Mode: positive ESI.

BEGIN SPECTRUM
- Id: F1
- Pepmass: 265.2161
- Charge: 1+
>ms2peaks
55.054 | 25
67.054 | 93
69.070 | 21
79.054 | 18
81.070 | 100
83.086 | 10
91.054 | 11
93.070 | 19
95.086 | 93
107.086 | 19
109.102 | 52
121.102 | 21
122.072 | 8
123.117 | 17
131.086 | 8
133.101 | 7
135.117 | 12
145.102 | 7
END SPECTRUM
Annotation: The ion is C17H29O2+. Class: Fatty Acyls. RT 378 s.
Peak assignments: 55.054: C4H7+ | 67.054: C5H7+ (C12H22O2 lost) | 69.070: C5H9+ (C12H20O2 lost) | 79.054: C6H7+ (C11H22O2 lost) | 81.070: C6H9+ (C11H20O2 lost) | 83.086: C6H11+ (C11H18O2 lost) | 91.054: C7H7+ (C10H22O2 lost) | 93.070: C7H9+ (C10H20O2 lost) | 95.086: C7H11+ (C10H18O2 lost) | 107.086: C8H11+ (C9H18O2 lost) | 109.102: C8H13+ (C9H16O2 lost) | 121.102: C9H13+ (C8H16O2 lost) | 123.117: C9H15+ (C8H14O2 lost) | 131.086: C10H11+ (C7H18O2 lost) | 133.101: C10H13+ (C7H16O2 lost) | 135.117: C10H15+ (C7H14O2 lost)

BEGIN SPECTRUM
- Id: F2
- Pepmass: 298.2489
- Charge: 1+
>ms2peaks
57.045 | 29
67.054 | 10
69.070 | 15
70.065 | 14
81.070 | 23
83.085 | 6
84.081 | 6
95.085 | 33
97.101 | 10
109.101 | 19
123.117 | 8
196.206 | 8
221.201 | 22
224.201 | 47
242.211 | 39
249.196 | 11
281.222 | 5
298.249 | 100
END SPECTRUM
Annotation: C16H32N3O2+; most likely C16H31N3O2 as [M+H]+. No structure assigned. RT 403 s.
Peak assignments: 57.045: C2H5N2+ | 67.054: C5H7+ | 69.070: C5H9+ | 70.065: C4H8N+ | 81.070: C6H9+ | 83.085: C6H11+ | 84.081: C5H10N+ | 95.085: C7H11+ | 97.101: C7H13+ | 109.101: C8H13+ (C8H19N3O2 lost) | 123.117: C9H15+ (C7H17N3O2 lost) | 196.206: C13H26N+ (C3H6N2O2 lost) | 221.201: C14H25N2+ (C2H7NO2 lost) | 224.201: C14H26NO+ (C2H6N2O lost) | 242.211: C14H28NO2+ (C2H4N2 lost) | 249.196: C15H25N2O+ (CH7NO lost) | 281.222: C16H29N2O2+ (NH3 lost) | 298.249: C16H32N3O2+ (precursor)

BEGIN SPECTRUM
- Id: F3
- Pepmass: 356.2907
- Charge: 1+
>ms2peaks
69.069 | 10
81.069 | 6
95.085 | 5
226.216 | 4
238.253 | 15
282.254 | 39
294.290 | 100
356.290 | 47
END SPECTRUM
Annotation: C19H38N3O3+; most likely C19H37N3O3 as [M+H]+. No structure assigned. RT 416 s.
Peak assignments: 69.069: C5H9+ | 81.069: C6H9+ | 95.085: C7H11+ | 226.216: C14H28NO+ (C5H10N2O2 lost) | 238.253: C16H32N+ (C3H6N2O3 lost) | 282.254: C16H32N3O+ (C3H6O2 lost) | 294.290: C18H36N3+ (CH2O3 lost) | 356.290: C19H38N3O3+ (precursor)

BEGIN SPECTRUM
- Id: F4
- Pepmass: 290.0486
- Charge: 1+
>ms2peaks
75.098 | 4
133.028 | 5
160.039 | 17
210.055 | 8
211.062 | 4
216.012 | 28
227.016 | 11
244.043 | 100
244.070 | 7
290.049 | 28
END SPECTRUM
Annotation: C14H12NO4S+; most likely C14H11NO4S as [M+H]+. No structure assigned. RT 423 s.
Peak assignments: 133.028: C8H5O2+ (C6H7NO2S lost) | 160.039: C9H6NO2+ (C5H6O2S lost) | 210.055: C13H8NO2+ (CH4O2S lost) | 216.012: C11H6NO2S+ (C3H6O2 lost) | 227.016: C13H7O2S+ (CH5NO2 lost) | 244.043: C13H10NO2S+ (CH2O2 lost) | 290.049: C14H12NO4S+ (precursor)

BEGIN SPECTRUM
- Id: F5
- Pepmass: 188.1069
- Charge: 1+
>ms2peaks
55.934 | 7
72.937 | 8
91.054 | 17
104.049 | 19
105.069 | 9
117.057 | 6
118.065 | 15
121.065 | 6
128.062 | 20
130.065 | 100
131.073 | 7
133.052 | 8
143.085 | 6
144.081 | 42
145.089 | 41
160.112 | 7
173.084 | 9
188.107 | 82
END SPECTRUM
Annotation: The ion is C12H14NO+. RT 425 s.
Peak assignments: 91.054: C7H7+ (C5H7NO lost) | 104.049: C7H6N+ (C5H8O lost) | 105.069: C8H9+ (C4H5NO lost) | 118.065: C8H8N+ (C4H6O lost) | 121.065: C8H9O+ (C4H5N lost) | 128.062: C10H8+• | 130.065: C9H8N+ (C3H6O lost) | 143.085: C11H11+ (CH3NO lost) | 144.081: C10H10N+ (C2H4O lost) | 145.089: C10H11N+• | 160.112: C11H14N+ (CO lost) | 188.107: C12H14NO+ (precursor)

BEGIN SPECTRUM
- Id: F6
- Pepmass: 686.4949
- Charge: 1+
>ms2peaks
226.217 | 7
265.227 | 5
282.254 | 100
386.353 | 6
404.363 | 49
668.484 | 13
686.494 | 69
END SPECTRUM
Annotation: Unknown. RT 438 s.

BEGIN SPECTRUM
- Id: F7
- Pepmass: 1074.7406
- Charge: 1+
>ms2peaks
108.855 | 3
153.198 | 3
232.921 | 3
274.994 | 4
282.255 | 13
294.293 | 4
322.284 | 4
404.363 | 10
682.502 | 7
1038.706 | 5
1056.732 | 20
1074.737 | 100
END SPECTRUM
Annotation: Not annotated. RT 441 s.

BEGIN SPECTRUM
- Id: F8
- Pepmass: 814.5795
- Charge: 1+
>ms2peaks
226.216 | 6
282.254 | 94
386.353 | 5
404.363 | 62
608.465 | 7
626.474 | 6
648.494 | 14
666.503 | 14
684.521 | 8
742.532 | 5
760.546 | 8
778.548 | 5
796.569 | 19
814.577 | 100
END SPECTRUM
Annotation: Unknown. RT 447 s.

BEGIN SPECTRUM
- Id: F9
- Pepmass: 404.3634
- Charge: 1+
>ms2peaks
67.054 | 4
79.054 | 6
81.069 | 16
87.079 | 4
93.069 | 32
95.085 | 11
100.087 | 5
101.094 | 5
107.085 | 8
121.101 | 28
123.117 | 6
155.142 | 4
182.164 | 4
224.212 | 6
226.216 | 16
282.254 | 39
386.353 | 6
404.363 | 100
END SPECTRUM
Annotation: The ion is C25H46N3O+. RT 453 s.
Peak assignments: 67.054: C5H7+ | 79.054: C6H7+ | 81.069: C6H9+ | 93.069: C7H9+ | 95.085: C7H11+ | 100.087: C4H10N3+ | 107.085: C8H11+ | 121.101: C9H13+ | 123.117: C9H15+ | 182.164: C10H20N3+ | 224.212: C13H26N3+ (C12H20O lost) | 226.216: C14H28NO+ (C11H18N2 lost) | 282.254: C16H32N3O+ (C9H14 lost) | 386.353: C25H44N3+ (H2O lost) | 404.363: C25H46N3O+ (precursor)

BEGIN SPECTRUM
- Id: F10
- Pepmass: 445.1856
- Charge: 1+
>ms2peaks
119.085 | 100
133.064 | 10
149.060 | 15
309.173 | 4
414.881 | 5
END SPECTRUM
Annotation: The ion is C24H29O8+. RT 458 s.
Peak assignments: 119.085: C9H11+ | 133.064: C9H9O+ | 149.060: C9H9O2+

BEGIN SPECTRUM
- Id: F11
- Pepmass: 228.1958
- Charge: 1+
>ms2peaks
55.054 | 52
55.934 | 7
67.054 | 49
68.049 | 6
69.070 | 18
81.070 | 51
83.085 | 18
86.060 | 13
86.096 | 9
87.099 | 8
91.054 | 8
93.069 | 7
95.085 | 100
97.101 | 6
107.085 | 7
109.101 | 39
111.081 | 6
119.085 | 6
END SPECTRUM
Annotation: The ion is C13H26NO2+. RT 467 s.
Peak assignments: 55.054: C4H7+ (C9H19NO2 lost) | 67.054: C5H7+ (C8H19NO2 lost) | 68.049: C4H6N+ (C9H20O2 lost) | 69.070: C5H9+ (C8H17NO2 lost) | 81.070: C6H9+ (C7H17NO2 lost) | 83.085: C6H11+ (C7H15NO2 lost) | 86.060: C4H8NO+ (C9H18O lost) | 86.096: C5H12N+ (C8H14O2 lost) | 91.054: C7H7+ (C6H19NO2 lost) | 93.069: C7H9+ (C6H17NO2 lost) | 95.085: C7H11+ (C6H15NO2 lost) | 97.101: C7H13+ (C6H13NO2 lost) | 107.085: C8H11+ (C5H15NO2 lost) | 109.101: C8H13+ (C5H13NO2 lost) | 111.081: C7H11O+ (C6H15NO lost) | 119.085: C9H11+ (C4H15NO2 lost)
Ranked candidates for C13H25NO2 [M+H]+: 13-aminotridec-8-enoic acid, NCCCCC=CCCCCCCC(=O)O (23%) | 12-oxotridecanamide, CC(=O)CCCCCCCCCCC(N)=O (17%) | none of these (60%)

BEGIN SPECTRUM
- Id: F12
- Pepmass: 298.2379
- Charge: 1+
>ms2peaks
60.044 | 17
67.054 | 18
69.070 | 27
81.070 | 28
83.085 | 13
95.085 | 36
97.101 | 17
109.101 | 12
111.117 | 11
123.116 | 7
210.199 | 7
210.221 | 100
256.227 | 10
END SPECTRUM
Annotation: C17H32NO3+; most likely C17H31NO3 as [M+H]+. No structure assigned. Class: Carboxylic acids and derivatives. RT 469 s.
Peak assignments: 60.044: C2H6NO+ | 67.054: C5H7+ | 69.070: C5H9+ | 81.070: C6H9+ | 83.085: C6H11+ | 95.085: C7H11+ | 97.101: C7H13+ | 109.101: C8H13+ (C9H19NO3 lost) | 111.117: C8H15+ (C9H17NO3 lost) | 123.116: C9H15+ (C8H17NO3 lost) | 210.221: C14H28N+ (C3H4O3 lost) | 256.227: C15H30NO2+ (C2H2O lost)

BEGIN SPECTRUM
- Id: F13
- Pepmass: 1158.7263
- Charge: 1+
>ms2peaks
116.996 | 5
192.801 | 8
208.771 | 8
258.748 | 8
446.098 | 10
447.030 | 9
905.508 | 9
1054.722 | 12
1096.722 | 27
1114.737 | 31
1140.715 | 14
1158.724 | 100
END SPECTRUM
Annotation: Not annotated. RT 469 s.

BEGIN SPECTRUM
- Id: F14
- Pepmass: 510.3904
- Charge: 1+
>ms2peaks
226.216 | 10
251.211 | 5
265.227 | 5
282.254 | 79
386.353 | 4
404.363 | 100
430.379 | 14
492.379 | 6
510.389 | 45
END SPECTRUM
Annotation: Formula C28H51N3O5 ([M+H]+), rings plus double bonds: 5. No structure assigned. RT 473 s.
Peak assignments: 226.216: C14H28NO+ | 251.211: C15H27N2O+ | 265.227: C16H29N2O+ | 282.254: C16H32N3O+ | 386.353: C25H44N3+ (C3H8O5 lost) | 404.363: C25H46N3O+ (C3H6O4 lost) | 430.379: C27H48N3O+ (CH4O4 lost) | 492.379: C28H50N3O4+ (H2O lost) | 510.389: C28H52N3O5+ (precursor)

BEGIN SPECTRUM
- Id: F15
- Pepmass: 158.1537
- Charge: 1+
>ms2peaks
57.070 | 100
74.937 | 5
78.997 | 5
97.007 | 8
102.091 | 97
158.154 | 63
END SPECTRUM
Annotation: C9H20NO+; most likely C9H19NO as [M+H]+. No structure assigned. RT 475 s.
Peak assignments: 57.070: C4H9+ (C5H11NO lost) | 102.091: C5H12NO+ (C4H8 lost) | 158.154: C9H20NO+ (precursor)

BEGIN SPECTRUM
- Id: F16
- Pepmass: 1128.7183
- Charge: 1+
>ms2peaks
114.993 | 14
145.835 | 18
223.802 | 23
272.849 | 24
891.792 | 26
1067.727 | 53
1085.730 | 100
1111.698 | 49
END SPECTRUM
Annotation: Unknown. RT 481 s.

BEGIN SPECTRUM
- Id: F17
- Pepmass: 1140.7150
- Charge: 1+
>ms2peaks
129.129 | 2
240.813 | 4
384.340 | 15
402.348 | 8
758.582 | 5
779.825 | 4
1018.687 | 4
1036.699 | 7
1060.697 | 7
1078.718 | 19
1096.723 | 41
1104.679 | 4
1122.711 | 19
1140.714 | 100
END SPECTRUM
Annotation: No annotation. RT 483 s.

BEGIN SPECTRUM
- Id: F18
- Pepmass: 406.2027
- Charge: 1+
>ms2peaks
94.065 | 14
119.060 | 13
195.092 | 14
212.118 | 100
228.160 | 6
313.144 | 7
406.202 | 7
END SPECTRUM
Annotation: The ion is C26H24N5+. RT 486 s.
Peak assignments: 94.065: C6H8N+ | 119.060: C7H7N2+ | 195.092: C13H11N2+ | 212.118: C13H14N3+ (C13H10N2 lost) | 313.144: C20H17N4+ (C6H7N lost) | 406.202: C26H24N5+ (precursor)

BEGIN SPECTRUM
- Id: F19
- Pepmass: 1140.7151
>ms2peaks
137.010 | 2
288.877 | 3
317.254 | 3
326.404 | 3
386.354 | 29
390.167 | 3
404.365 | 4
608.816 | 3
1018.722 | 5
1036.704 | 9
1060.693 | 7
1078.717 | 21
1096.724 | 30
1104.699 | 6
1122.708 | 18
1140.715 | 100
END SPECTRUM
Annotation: Unassigned. RT 505 s.

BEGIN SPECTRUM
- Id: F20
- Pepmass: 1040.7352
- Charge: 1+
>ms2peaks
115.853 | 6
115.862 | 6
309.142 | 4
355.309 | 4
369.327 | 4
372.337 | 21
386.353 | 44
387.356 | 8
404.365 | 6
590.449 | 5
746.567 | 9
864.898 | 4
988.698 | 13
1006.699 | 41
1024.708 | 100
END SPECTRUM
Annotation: Unassigned. RT 507 s.

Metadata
Source: Amycolatopsis japonicum
Instrument: Orbitrap ID-X
Preparation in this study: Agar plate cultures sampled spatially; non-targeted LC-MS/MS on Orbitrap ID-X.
Genotype: EDDS gene deletion mutant
Setting: agar plate
Data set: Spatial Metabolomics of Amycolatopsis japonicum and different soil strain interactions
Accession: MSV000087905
